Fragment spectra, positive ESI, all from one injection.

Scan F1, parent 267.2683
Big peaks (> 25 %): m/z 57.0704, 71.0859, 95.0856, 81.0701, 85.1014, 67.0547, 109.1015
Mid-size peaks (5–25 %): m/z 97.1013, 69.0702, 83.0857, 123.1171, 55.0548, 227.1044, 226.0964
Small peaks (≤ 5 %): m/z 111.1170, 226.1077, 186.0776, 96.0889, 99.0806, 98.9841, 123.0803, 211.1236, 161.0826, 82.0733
Composition C18H35O+; not identified further. (p = 1.00). RT = 469 s.
Assigned peaks: 55.0548: C4H7+; 57.0704: C4H9+; 67.0547: C5H7+; 69.0702: C5H9+; 71.0859: C5H11+; 81.0701: C6H9+; 83.0857: C6H11+; 85.1014: C6H13+; 95.0856: C7H11+; 97.1013: C7H13+; 109.1015: C8H13+; 111.1170: C8H15+; 123.1171: C9H15+
Chance of each structure for C18H34O [M+H]+: octadec-1-yn-3-ol, C#CC(O)CCCCCCCCCCCCCCC (0.05); octadec-1-en-5-one, C=CCCC(=O)CCCCCCCCCCCCC (0.05); octadec-17-en-6-one, C=CCCCCCCCCCCC(=O)CCCCC (0.04); none of these (0.86)

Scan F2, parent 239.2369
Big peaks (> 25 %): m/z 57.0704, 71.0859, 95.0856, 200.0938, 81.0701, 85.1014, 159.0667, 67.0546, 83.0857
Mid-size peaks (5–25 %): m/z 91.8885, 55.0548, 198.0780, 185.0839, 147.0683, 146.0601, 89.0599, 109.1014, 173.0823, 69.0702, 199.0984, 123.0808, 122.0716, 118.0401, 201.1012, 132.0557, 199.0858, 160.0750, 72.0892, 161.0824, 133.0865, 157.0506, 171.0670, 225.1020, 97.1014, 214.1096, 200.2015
Composition C16H31O+; not identified further. (p = 1.00). RT = 487 s.
Assigned peaks: 55.0548: C4H7+; 57.0704: C4H9+; 67.0546: C5H7+; 69.0702: C5H9+; 71.0859: C5H11+; 81.0701: C6H9+; 83.0857: C6H11+; 85.1014: C6H13+; 95.0856: C7H11+; 97.1014: C7H13+; 109.1014: C8H13+

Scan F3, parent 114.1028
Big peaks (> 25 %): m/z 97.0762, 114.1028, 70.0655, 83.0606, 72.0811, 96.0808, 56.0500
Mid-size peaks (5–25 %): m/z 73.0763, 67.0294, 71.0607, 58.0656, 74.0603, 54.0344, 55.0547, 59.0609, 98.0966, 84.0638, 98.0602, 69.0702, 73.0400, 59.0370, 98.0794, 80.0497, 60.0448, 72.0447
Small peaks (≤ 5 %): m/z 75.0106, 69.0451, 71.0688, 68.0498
Composition C5H12N3+; not identified further. (p = 1.00). RT = 479 s.
Assigned peaks: 54.0344: C3H4N+ loss of C2H8N2; 55.0547: C4H7+ loss of CH5N3; 56.0500: C3H6N+ loss of C2H6N2; 58.0656: C3H8N+ loss of C2H4N2; 59.0609: C2H7N2+ loss of C3H5N; 69.0451: C3H5N2+ loss of C2H7N; 70.0655: C4H8N+ loss of CH4N2; 71.0607: C3H7N2+ loss of C2H5N; 72.0811: C4H10N+ loss of CH2N2; 73.0763: C3H9N2+ loss of C2H3N; 83.0606: C4H7N2+ loss of CH5N; 97.0762: C5H9N2+ loss of NH3; 114.1028: precursor

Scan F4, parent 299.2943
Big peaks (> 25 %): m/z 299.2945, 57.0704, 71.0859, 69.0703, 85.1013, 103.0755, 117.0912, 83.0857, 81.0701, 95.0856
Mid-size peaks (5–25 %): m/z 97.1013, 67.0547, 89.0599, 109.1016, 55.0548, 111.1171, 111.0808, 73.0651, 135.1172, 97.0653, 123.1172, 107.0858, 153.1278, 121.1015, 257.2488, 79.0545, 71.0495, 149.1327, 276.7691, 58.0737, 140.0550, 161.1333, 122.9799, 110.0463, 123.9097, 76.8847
C19H39O2+; most likely C19H38O2 as [M+H]+. No structure assigned. (p = 0.96). RT = 477 s.
Assigned peaks: 55.0548: C4H7+; 57.0704: C4H9+; 67.0547: C5H7+; 69.0703: C5H9+; 71.0495: C4H7O+; 71.0859: C5H11+; 73.0651: C4H9O+; 79.0545: C6H7+; 81.0701: C6H9+; 83.0857: C6H11+; 85.1013: C6H13+; 95.0856: C7H11+; 97.0653: C6H9O+; 97.1013: C7H13+; 103.0755: C5H11O2+; 107.0858: C8H11+; 109.1016: C8H13+; 111.0808: C7H11O+; 111.1171: C8H15+; 117.0912: C6H13O2+; 121.1015: C9H13+; 123.1172: C9H15+; 135.1172: C10H15+; 149.1327: C11H17+; 153.1278: C10H17O+; 257.2488: C16H33O2+ loss of C3H6; 299.2945: precursor

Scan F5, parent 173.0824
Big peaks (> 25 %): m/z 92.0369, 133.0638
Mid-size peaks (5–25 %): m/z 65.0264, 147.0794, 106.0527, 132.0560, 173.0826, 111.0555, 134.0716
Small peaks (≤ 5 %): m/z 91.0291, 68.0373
Composition C9H9N4+; not identified further. May be an in-source fragment. (p = 0.91). RT = 483 s.
Assigned peaks: 65.0264: C4H3N+•; 91.0291: C5H3N2+ loss of C4H6N2; 92.0369: C5H4N2+•; 106.0527: C6H6N2+•; 132.0560: C7H6N3+ loss of C2H3N; 133.0638: C7H7N3+•; 134.0716: C7H8N3+ loss of C2HN; 147.0794: C8H9N3+•; 173.0826: precursor

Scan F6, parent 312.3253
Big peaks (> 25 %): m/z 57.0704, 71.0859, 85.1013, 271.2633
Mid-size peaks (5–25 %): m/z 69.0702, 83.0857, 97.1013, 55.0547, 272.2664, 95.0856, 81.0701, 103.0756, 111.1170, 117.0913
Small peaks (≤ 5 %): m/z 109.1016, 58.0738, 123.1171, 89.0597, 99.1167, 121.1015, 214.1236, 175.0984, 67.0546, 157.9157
Composition C20H42NO+; not identified further. (p = 1.00). RT = 467 s.
Assigned peaks: 55.0547: C4H7+; 57.0704: C4H9+; 69.0702: C5H9+; 71.0859: C5H11+; 81.0701: C6H9+; 83.0857: C6H11+; 85.1013: C6H13+; 95.0856: C7H11+; 97.1013: C7H13+; 109.1016: C8H13+; 111.1170: C8H15+

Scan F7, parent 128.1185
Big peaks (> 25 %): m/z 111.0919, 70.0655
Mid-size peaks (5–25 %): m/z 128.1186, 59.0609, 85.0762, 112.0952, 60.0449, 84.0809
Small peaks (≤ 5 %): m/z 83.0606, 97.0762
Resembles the [M+H]+ spectrum of 1-Methylhistamine (Cn1cnc(CCN)c1, m/z 126.1026); the precursor differs by +H2. 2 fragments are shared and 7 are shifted. Ion C6H14N3+, neutral C6H13N3. The scaffold is a hypothesis. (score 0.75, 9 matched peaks). RT = 489 s.
Assigned peaks: 70.0655: C4H8N+ loss of C2H6N2; 83.0606: C4H7N2+ loss of C2H7N; 84.0809: C5H10N+ loss of CH4N2; 97.0762: C5H9N2+ loss of CH5N; 111.0919: C6H11N2+ loss of NH3; 128.1186: precursor

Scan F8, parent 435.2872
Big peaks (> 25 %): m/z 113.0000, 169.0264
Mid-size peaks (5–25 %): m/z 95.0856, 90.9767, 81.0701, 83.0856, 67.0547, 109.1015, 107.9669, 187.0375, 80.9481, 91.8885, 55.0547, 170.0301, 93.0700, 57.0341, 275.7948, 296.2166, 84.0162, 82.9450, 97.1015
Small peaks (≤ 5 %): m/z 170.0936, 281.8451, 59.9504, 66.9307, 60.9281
C22H44O6P+; most likely C22H43O6P as [M+H]+. No structure assigned. (p = 0.95). RT = 501 s.
Assigned peaks: 55.0547: C4H7+; 57.0341: C3H5O+; 67.0547: C5H7+; 81.0701: C6H9+; 83.0856: C6H11+; 93.0700: C7H9+; 95.0856: C7H11+; 97.1015: C7H13+; 109.1015: C8H13+; 113.0000: CH6O4P+; 169.0264: C4H10O5P+; 187.0375: C4H12O6P+
Chance of each structure for C22H43O6P [M+H]+: CCCCCCCCC=CCCCCCCC=COCC(O)COP(=O)(O)OC (in silico) (0.15); none of these (0.85)

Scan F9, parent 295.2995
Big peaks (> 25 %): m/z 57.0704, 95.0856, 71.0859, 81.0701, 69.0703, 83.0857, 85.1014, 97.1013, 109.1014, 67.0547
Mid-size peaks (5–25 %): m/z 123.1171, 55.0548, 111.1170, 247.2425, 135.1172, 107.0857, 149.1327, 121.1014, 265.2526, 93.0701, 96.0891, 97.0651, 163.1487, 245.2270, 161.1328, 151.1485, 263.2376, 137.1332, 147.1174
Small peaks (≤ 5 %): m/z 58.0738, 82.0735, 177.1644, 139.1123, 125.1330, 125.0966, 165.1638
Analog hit: stearic acid | CCCCCCCCCCCCCCCCCC(=O)O | [M+H-H2O]+ | delta +28.0313 | +C2H4. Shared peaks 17, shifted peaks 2. That gives C20H39O+. Most simply C2H4 more (chain two carbons longer, or two methyls), position undetermined. The formula is firmer than the structure. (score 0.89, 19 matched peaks). RT = 469 s.
Assigned peaks: 55.0548: C4H7+; 57.0704: C4H9+; 67.0547: C5H7+; 69.0703: C5H9+; 71.0859: C5H11+; 81.0701: C6H9+; 83.0857: C6H11+; 85.1014: C6H13+; 93.0701: C7H9+; 95.0856: C7H11+; 97.1013: C7H13+; 107.0857: C8H11+; 109.1014: C8H13+; 111.1170: C8H15+; 121.1014: C9H13+; 123.1171: C9H15+; 125.1330: C9H17+; 137.1332: C10H17+; 151.1485: C11H19+; 165.1638: C12H21+

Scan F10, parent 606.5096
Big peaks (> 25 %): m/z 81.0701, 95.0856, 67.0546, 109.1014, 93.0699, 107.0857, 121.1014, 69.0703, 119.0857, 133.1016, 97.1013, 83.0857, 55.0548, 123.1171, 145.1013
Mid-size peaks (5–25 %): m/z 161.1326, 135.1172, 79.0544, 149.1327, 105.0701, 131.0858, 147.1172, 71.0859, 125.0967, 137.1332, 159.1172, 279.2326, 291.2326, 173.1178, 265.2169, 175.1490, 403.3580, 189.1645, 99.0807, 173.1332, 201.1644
Best ion formula, uncertain: C37H68NO5+. (p = 0.71). RT = 474 s.
Assigned peaks: 55.0548: C4H7+; 67.0546: C5H7+; 69.0703: C5H9+; 71.0859: C5H11+; 79.0544: C6H7+; 81.0701: C6H9+; 83.0857: C6H11+; 93.0699: C7H9+; 95.0856: C7H11+; 97.1013: C7H13+; 99.0807: C6H11O+; 105.0701: C8H9+; 107.0857: C8H11+; 109.1014: C8H13+; 119.0857: C9H11+; 121.1014: C9H13+; 123.1171: C9H15+; 125.0967: C8H13O+; 131.0858: C10H11+; 133.1016: C10H13+; 135.1172: C10H15+; 137.1332: C10H17+; 145.1013: C11H13+; 147.1172: C11H15+; 149.1327: C11H17+; 159.1172: C12H15+; 161.1326: C12H17+; 173.1178: C9H17O3+; 173.1332: C13H17+; 175.1490: C13H19+; 189.1645: C14H21+; 201.1644: C15H21+; 265.2169: C17H29O2+; 279.2326: C18H31O2+; 291.2326: C19H31O2+; 403.3580: C27H47O2+

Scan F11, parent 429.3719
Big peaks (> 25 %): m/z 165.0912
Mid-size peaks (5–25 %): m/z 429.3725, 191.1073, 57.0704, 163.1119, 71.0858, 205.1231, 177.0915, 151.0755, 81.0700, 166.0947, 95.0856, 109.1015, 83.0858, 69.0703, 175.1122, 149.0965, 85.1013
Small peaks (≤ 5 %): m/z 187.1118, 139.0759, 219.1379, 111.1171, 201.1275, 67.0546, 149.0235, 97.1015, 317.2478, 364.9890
Composition C29H49O2+; not identified further. (p = 0.99). RT = 483 s.
Assigned peaks: 57.0704: C4H9+; 69.0703: C5H9+; 71.0858: C5H11+; 81.0700: C6H9+; 83.0858: C6H11+; 85.1013: C6H13+; 95.0856: C7H11+; 109.1015: C8H13+; 139.0759: C8H11O2+; 149.0965: C10H13O+; 151.0755: C9H11O2+; 163.1119: C11H15O+; 165.0912: C10H13O2+; 175.1122: C12H15O+; 177.0915: C11H13O2+; 187.1118: C13H15O+; 191.1073: C12H15O2+; 205.1231: C13H17O2+; 219.1379: C14H19O2+; 429.3725: precursor
Chance of each structure: Cc1c(C)c2c(c(C)c1O)C=CC(C)(CCCC(C)CCCC(C)CCCC(C)C)O2 as [M+H]+ (0.12); Tocopherylquinone, CC1=C(C)C(=O)C(CCC(C)(O)CCCC(C)CCCC(C)CCCC(C)C)=C(C)C1=O as [M+H-H2O]+ (0.09); Cc1c(C)c2c(c(C)c1O)CCC(C)(CCCC(C)CCCC(C)CCCC(C)(C)O)O2 as [M+H-H2O]+ (0.04); 13-hydroxy-alpha-tocopherol, Cc1c(C)c2c(c(C)c1O)CCC(C)(CCCC(C)CCCC(C)CCCC(C)CO)O2 as [M+H-H2O]+ (0.03); none of these (0.72)

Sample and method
Species: Homo sapiens
MS platform: Q Exactive
Preparation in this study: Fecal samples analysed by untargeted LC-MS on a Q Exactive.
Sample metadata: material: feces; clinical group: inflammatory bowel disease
Data set: IBD Stool Samples Metabolomics
